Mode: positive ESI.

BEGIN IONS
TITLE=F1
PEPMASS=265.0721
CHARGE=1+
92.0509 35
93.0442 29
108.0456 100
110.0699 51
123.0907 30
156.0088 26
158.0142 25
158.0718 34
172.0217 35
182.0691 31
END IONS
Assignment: sulfamerazine, Cc1ccnc(NS(=O)(=O)c2ccc(N)cc2)n1 or a close isomer (C11H12N4O2S, [M+H]+). RT 2.7 min.
Possible structures for C11H12N4O2S [M+H]+ (probability): sulfamerazine, Cc1ccnc(NS(=O)(=O)c2ccc(N)cc2)n1 43%; Sulfaperin, Cc1cnc(NS(=O)(=O)c2ccc(N)cc2)nc1 21%; something else 36%
Peaks: 93.0442 C5H5N2+; 110.0699 C5H8N3+; 123.0907 C7H11N2+; 158.0718 C9H8N3+; 172.0217 C10H6NS+ (loss of CH7N3O2); 182.0691 C11H8N3+ (loss of H5NO2S)

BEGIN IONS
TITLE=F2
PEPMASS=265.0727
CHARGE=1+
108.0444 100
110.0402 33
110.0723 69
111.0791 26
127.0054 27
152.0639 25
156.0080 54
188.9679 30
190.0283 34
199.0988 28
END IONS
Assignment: sulfamerazine, Cc1ccnc(NS(=O)(=O)c2ccc(N)cc2)n1 or a close isomer (C11H12N4O2S, [M+H]+). Class: Benzene and substituted derivatives. RT 2.7 min.
Possible structures for C11H12N4O2S [M+H]+ (probability): sulfamerazine, Cc1ccnc(NS(=O)(=O)c2ccc(N)cc2)n1 43%; Sulfaperin, Cc1cnc(NS(=O)(=O)c2ccc(N)cc2)nc1 20%; something else 37%
Peaks: 108.0444 C6H6NO+; 111.0791 C7H11O+; 199.0988 C11H11N4+ (loss of H2O2S)

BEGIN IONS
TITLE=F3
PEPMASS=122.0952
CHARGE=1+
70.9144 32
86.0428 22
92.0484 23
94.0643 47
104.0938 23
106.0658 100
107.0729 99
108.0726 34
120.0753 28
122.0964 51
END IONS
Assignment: C8H12N+; most likely C8H11N as [M+H]+. No structure assigned. RT 8.4 min.
Possible structures for C8H11N [M+H]+ (probability): 2,4,6-Trimethylpyridine, Cc1cc(C)nc(C)c1 13%; N,N-Dimethylaniline, CN(C)c1ccccc1 6%; something else 81%
Peaks: 92.0484 C6H6N+ (loss of C2H6); 94.0643 C6H8N+ (loss of C2H4); 106.0658 C7H8N+ (loss of CH4); 122.0964 precursor

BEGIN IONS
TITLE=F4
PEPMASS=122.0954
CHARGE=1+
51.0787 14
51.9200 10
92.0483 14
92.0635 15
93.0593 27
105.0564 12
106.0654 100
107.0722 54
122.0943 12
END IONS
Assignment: C8H12N+; most likely C8H11N as [M+H]+. No structure assigned. RT 8.7 min.
Possible structures for C8H11N [M+H]+ (probability): 2,4,6-Trimethylpyridine, Cc1cc(C)nc(C)c1 13%; N,N-Dimethylaniline, CN(C)c1ccccc1 6%; something else 81%
Peaks: 92.0483 C6H6N+ (loss of C2H6); 106.0654 C7H8N+ (loss of CH4); 122.0943 precursor

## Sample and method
Instrument: maXis
Extract: methanol
Dose: 10 µM
Run type: standard
Study: NIH Pharmacologically Active Library
